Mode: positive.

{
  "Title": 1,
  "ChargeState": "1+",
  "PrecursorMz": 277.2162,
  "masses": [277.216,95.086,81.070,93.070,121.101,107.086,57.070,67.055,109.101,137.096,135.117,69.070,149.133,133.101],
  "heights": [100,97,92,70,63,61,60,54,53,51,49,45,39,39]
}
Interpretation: Composition C18H29O2+; not identified further. tR 4.6 min.
Annotated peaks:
  277.216 C18H29O2+ (precursor)
  149.133 C11H17+
  137.096 C9H13O+
  135.117 C10H15+
  133.101 C10H13+
  121.101 C9H13+
  109.101 C8H13+
  107.086 C8H11+
  95.086 C7H11+
  93.070 C7H9+
  81.070 C6H9+
  69.070 C5H9+
  67.055 C5H7+
  57.070 C4H9+

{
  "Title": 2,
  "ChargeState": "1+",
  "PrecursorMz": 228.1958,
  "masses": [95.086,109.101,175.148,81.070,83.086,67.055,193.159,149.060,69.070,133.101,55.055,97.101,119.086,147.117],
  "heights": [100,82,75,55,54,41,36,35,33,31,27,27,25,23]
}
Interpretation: Composition C13H26NO2+; not identified further. tR 4.7 min.
Annotated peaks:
  193.159 C13H21O+
  175.148 C13H19+
  147.117 C11H15+
  133.101 C10H13+
  119.086 C9H11+
  109.101 C8H13+
  97.101 C7H13+
  95.086 C7H11+
  83.086 C6H11+
  81.070 C6H9+
  69.070 C5H9+
  67.055 C5H7+
  55.055 C4H7+

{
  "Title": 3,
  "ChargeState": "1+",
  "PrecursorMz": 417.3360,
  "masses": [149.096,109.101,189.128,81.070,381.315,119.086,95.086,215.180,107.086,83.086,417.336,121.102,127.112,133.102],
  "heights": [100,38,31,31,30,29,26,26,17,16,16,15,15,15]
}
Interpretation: Composition C27H45O3+; not identified further. tR 4.7 min.
Annotated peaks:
  417.336 C27H45O3+ (precursor)
  381.315 C27H41O+
  215.180 C16H23+
  189.128 C13H17O+
  149.096 C10H13O+
  133.102 C10H13+
  127.112 C8H15O+
  121.102 C9H13+
  119.086 C9H11+
  109.101 C8H13+
  107.086 C8H11+
  95.086 C7H11+
  83.086 C6H11+
  81.070 C6H9+

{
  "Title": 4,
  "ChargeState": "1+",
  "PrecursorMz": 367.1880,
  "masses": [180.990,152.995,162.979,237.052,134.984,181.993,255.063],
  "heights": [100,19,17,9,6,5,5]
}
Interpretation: C16H32O7P+; most likely C16H31O7P as [M+H]+. No structure assigned. tR 4.8 min.
Annotated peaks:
  255.063 C8H16O7P+
  237.052 C8H14O6P+
  180.990 C4H6O6P+
  162.979 C4H4O5P+
  152.995 C3H6O5P+
  134.984 C3H4O4P+
Chance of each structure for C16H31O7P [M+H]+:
  CCCCOC(=O)CC(C(=O)O)P(=O)(OCCCC)OCCCC (in silico): 0.07
  CCCCOC(=O)CC(C(=O)OCCCC)P(=O)(OCC)OCC (in silico): 0.05
  something else: 0.88

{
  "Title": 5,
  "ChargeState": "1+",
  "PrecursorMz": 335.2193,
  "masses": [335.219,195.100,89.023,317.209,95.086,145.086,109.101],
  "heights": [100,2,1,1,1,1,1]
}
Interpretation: Composition C18H32NaO4+; not identified further. tR 4.8 min.
Annotated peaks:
  335.219 C18H32NaO4+ (precursor)
  317.209 C18H30NaO3+
  195.100 C9H16NaO3+
  145.086 C7H13O3+
  109.101 C8H13+
  95.086 C7H11+
  89.023 C3H5O3+

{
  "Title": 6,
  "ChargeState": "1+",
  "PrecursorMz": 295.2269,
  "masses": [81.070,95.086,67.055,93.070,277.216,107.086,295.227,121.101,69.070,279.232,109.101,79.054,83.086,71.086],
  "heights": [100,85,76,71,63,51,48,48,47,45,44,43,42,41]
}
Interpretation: Composition C18H31O3+; not identified further. tR 4.8 min.
Annotated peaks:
  295.227 C18H31O3+ (precursor)
  277.216 C18H29O2+
  121.101 C9H13+
  109.101 C8H13+
  107.086 C8H11+
  95.086 C7H11+
  93.070 C7H9+
  83.086 C6H11+
  81.070 C6H9+
  79.054 C6H7+
  71.086 C5H11+
  69.070 C5H9+
  67.055 C5H7+

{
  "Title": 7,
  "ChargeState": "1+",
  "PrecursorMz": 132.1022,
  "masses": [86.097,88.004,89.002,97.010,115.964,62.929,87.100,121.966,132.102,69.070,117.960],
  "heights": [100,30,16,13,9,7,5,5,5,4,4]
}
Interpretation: C6H14NO2+; most likely C6H13NO2 as [M+H]+. No structure assigned. Likely class: Carboxylic acids and derivatives. tR 4.9 min.
Annotated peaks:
  132.102 C6H14NO2+ (precursor)
  86.097 C5H12N+
  69.070 C5H9+
Chance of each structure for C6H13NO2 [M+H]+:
  Leucine, CC(C)CC(N)C(=O)O: 0.13
  Isoleucine, CCC(C)C(N)C(=O)O: 0.06
  Norleucine, CCCCC(N)C(=O)O: 0.04
  something else: 0.77

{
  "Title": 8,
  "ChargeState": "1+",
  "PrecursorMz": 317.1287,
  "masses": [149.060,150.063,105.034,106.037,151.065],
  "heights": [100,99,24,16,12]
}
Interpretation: Unassigned. tR 5.1 min.

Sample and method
Organism or sample type: Homo sapiens
Instrument: Q Exactive
Study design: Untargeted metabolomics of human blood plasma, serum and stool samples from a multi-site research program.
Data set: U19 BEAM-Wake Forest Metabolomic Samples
Keywords: Serum, Plasma, Fecal
MassIVE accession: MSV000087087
